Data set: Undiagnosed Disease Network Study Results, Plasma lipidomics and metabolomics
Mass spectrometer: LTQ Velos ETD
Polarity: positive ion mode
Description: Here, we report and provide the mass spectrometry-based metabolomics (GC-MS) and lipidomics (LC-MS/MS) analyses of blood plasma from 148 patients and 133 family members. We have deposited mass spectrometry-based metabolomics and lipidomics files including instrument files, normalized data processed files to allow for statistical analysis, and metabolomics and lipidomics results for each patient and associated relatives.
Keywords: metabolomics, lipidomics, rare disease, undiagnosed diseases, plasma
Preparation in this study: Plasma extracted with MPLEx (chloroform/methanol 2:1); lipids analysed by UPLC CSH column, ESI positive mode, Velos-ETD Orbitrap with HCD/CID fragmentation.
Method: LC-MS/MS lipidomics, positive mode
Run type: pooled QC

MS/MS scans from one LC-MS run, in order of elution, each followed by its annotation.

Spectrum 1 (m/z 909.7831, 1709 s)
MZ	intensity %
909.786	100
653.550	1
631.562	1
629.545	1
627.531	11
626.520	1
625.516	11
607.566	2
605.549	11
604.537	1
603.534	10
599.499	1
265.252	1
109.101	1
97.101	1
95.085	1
Likely formula C57H106O6 ([M+Na]+, ion C57H106NaO6+). Likely class: Glycerolipids.
Peak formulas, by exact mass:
- m/z 95.085 C7H11+
- m/z 97.101 C7H13+
- m/z 109.101 C8H13+
- m/z 265.252 C18H33O+
- m/z 607.566 C39H75O4+
- m/z 625.516 C39H70NaO4+
- m/z 629.545 C39H74NaO4+
- m/z 653.550 C41H74NaO4+
- m/z 909.786 C57H106NaO6+ (precursor)

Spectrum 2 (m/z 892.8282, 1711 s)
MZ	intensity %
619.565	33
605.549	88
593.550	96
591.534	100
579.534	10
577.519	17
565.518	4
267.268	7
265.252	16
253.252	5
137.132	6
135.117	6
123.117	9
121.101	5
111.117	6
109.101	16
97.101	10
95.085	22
Level 3: TG 53:1 | C56H106O6 | [M+NH4]+.
Peak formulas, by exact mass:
- m/z 95.085 C7H11+
- m/z 97.101 C7H13+
- m/z 109.101 C8H13+
- m/z 111.117 C8H15+
- m/z 121.101 C9H13+
- m/z 123.117 C9H15+
- m/z 135.117 C10H15+
- m/z 137.132 C10H17+
- m/z 253.252 C17H33O+
- m/z 265.252 C18H33O+
- m/z 267.268 C18H35O+
- m/z 565.518 C36H69O4+
- m/z 577.519 C37H69O4+
- m/z 579.534 C37H71O4+
- m/z 591.534 C38H71O4+
- m/z 593.550 C38H73O4+
- m/z 605.549 C39H73O4+
- m/z 619.565 C40H75O4+

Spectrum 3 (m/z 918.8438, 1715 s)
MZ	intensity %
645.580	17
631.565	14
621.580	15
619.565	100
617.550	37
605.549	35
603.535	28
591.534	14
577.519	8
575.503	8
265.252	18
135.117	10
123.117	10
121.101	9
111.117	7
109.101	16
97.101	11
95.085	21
[M+NH4]+ of TG 55:2, C58H108O6 (rule-based lipid annotation).
Peak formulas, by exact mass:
- m/z 95.085 C7H11+
- m/z 97.101 C7H13+
- m/z 109.101 C8H13+
- m/z 111.117 C8H15+
- m/z 121.101 C9H13+
- m/z 123.117 C9H15+
- m/z 135.117 C10H15+
- m/z 265.252 C18H33O+
- m/z 575.503 C37H67O4+
- m/z 577.519 C37H69O4+
- m/z 591.534 C38H71O4+
- m/z 603.535 C39H71O4+
- m/z 605.549 C39H73O4+
- m/z 617.550 C40H73O4+
- m/z 619.565 C40H75O4+
- m/z 621.580 C40H77O4+
- m/z 631.565 C41H75O4+
- m/z 645.580 C42H77O4+

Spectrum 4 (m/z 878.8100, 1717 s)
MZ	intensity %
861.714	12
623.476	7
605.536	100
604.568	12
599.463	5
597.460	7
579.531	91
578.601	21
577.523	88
The ion is C55H108NO6+. Likely class: Glycerolipids.
Peak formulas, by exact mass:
- m/z 579.531 C37H71O4+
- m/z 604.568 C39H74NO3+
- m/z 605.536 C38H71NO4+•

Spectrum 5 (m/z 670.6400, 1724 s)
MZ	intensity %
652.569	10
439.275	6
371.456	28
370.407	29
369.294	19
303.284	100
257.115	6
No annotation.
